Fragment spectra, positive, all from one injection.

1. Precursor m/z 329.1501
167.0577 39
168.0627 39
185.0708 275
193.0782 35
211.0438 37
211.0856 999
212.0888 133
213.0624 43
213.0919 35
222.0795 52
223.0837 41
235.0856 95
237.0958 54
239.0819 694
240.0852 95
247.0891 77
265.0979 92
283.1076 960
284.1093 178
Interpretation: C18H21N2O4+; most likely C18H20N2O4 as [M+H]+. No structure assigned. Likely class: Harmala alkaloids. tR 3.9 min.
Peaks:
  185.0708: C11H9N2O+
  211.0856: C13H11N2O+
  235.0856: C15H11N2O+ loss of C3H10O3
  239.0819: C14H11N2O2+ loss of C4H10O2
  283.1076: C16H15N2O3+ loss of C2H6O
Ranked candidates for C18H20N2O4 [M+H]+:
  CCOC(CC(=O)c1nccc2c1[nH]c1ccccc12)C(O)CO (in silico), p=0.12
  not listed, p=0.88

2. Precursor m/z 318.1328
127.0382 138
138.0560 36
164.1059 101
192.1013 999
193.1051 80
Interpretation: C17H20NO5+; most likely C17H19NO5 as [M+H]+. No structure assigned. tR 4.0 min.
Peaks:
  127.0382: C6H7O3+
  164.1059: C10H14NO+
  192.1013: C11H14NO2+

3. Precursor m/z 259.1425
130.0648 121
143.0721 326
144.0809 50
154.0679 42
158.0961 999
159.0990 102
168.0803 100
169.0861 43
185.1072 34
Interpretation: C15H19N2O2+; most likely C15H18N2O2 as [M+H]+. No structure assigned. tR 4.0 min.
Peaks:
  130.0648: C9H8N+
  143.0721: C10H9N+•
  144.0809: C10H10N+
  158.0961: C11H12N+
  168.0803: C12H10N+ loss of C3H9NO2
Ranked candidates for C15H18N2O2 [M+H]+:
  CCOC(=O)C1Cc2c([nH]c3ccccc23)C(C)N1, p=0.41
  CCOC(=O)C1NCc2[nH]c3ccccc3c2C1C, p=0.10
  CCOC(=O)C1Cc2c[nH]c3cccc(c23)C(C)N1 (in silico), p=0.03
  not listed, p=0.46

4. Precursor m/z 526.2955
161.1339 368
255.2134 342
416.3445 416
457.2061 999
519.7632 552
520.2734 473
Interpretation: Unassigned. tR 4.6 min.

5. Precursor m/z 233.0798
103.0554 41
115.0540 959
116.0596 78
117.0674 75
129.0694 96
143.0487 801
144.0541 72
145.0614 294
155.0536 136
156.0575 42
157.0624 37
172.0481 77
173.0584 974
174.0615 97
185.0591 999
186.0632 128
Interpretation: Composition C13H13O4+; not identified further. tR 6.3 min.
Peaks:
  115.0540: C9H7+
  129.0694: C10H9+
  143.0487: C10H7O+ loss of C3H6O3
  173.0584: C11H9O2+ loss of C2H4O2
  185.0591: C12H9O2+ loss of CH4O2
Ranked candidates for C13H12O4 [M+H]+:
  methyl (2E,4E)-5-(1,3-benzodioxol-5-yl)penta-2,4-dienoate, COC(=O)C=CC=Cc1ccc2c(c1)OCO2, p=0.06
  O=C1CC2Cc3cc4c(cc3CC2O1)OCO4, p=0.04
  5-(1,3-benzodioxol-5-yl)-3-methylpenta-2,4-dienoic acid, CC(C=Cc1ccc2c(c1)OCO2)=CC(=O)O, p=0.04
  not listed, p=0.86

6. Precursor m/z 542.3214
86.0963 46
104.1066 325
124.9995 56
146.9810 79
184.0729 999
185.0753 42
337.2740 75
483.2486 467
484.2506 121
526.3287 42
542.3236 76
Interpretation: Composition C26H50NNaO7P+; not identified further. tR 6.8 min.
Peaks:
  86.0963: C5H12N+
  104.1066: C5H14NO+
  146.9810: C2H5NaO4P+
  337.2740: C21H37O3+
  483.2486: C23H41NaO7P+ loss of C3H9N
  542.3236: precursor

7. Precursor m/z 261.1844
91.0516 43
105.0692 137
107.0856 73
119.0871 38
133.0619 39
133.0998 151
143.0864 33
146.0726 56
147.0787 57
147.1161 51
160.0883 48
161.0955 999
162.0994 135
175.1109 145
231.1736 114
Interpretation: Composition C17H25O2+; not identified further. tR 6.9 min.
Peaks:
  105.0692: C8H9+
  107.0856: C8H11+
  133.0998: C10H13+
  147.1161: C11H15+
  161.0955: C11H13O+
  175.1109: C12H15O+ loss of C5H10O
  231.1736: C16H23O+ loss of CH2O

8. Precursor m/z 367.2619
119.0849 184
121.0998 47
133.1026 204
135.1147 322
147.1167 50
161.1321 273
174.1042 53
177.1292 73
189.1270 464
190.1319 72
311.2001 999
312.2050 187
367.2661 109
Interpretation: Composition C25H35O2+; not identified further. tR 7.0 min.
Peaks:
  119.0849: C9H11+
  121.0998: C9H13+
  147.1167: C11H15+
  161.1321: C12H17+
  189.1270: C13H17O+
  311.2001: C21H27O2+ loss of C4H8
  367.2661: precursor

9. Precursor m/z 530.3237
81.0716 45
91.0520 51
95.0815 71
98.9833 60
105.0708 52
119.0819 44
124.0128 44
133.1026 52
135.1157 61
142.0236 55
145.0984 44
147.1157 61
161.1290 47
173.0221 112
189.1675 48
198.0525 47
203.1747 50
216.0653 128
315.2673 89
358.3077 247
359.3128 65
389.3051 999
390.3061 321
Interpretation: [M+H]+ of LPE 22:4, C27H48NO7P (rule-based lipid annotation). Double-bond position and branching are not determined. tR 7.3 min.
Peaks:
  98.9833: H4O4P+
  135.1157: C10H15+
  147.1157: C11H15+
  198.0525: C5H13NO5P+
  216.0653: C12H10NO3+
  315.2673: C22H35O+
  358.3077: C24H40NO+
  389.3051: C25H41O3+

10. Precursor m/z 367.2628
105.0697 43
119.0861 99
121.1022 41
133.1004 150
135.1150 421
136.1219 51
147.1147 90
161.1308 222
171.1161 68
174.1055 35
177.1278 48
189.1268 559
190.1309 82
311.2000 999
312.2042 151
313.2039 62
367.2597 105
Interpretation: Composition C25H35O2+; not identified further. tR 7.7 min.
Peaks:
  105.0697: C8H9+
  119.0861: C9H11+
  133.1004: C10H13+
  161.1308: C12H17+
  171.1161: C13H15+
  177.1278: C12H17O+
  189.1268: C13H17O+
  311.2000: C21H27O2+ loss of C4H8
  367.2597: precursor

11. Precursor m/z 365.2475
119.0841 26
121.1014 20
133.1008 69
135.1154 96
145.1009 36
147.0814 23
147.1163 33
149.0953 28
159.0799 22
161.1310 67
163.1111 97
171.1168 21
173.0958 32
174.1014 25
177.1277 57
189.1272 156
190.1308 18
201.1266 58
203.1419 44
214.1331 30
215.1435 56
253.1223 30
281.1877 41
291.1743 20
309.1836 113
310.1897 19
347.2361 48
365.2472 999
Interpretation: Formula only (level 4): ion C25H33O2+; adduct uncertain. tR 8.5 min.
Peaks:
  119.0841: C9H11+
  121.1014: C9H13+
  133.1008: C10H13+
  135.1154: C10H15+
  145.1009: C11H13+
  147.1163: C11H15+
  149.0953: C10H13O+
  159.0799: C11H11O+
  161.1310: C12H17+
  163.1111: C11H15O+
  171.1168: C13H15+
  173.0958: C12H13O+
  177.1277: C12H17O+
  189.1272: C13H17O+
  201.1266: C14H17O+
  203.1419: C14H19O+
  214.1331: C15H18O+•
  215.1435: C15H19O+
  253.1223: C17H17O2+
  281.1877: C20H25O+ loss of C5H8O
  291.1743: C21H23O+ loss of C4H10O
  309.1836: C21H25O2+ loss of C4H8
  347.2361: C25H31O+ loss of H2O
  365.2472: precursor

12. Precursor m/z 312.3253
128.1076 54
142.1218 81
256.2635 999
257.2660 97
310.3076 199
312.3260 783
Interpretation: C20H42NO+; most likely C20H41NO as [M+H]+. No structure assigned. tR 9.3 min.
Peaks:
  142.1218: C8H16NO+
  256.2635: C16H34NO+ loss of C4H8
  312.3260: precursor

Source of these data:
Source given for the study: food metagenome
Mass spectrometer: maXis
Sample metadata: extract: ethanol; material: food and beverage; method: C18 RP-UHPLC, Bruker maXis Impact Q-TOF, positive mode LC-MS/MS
Dataset: Global Foodomics dataset 3500
Tags: food
Accession: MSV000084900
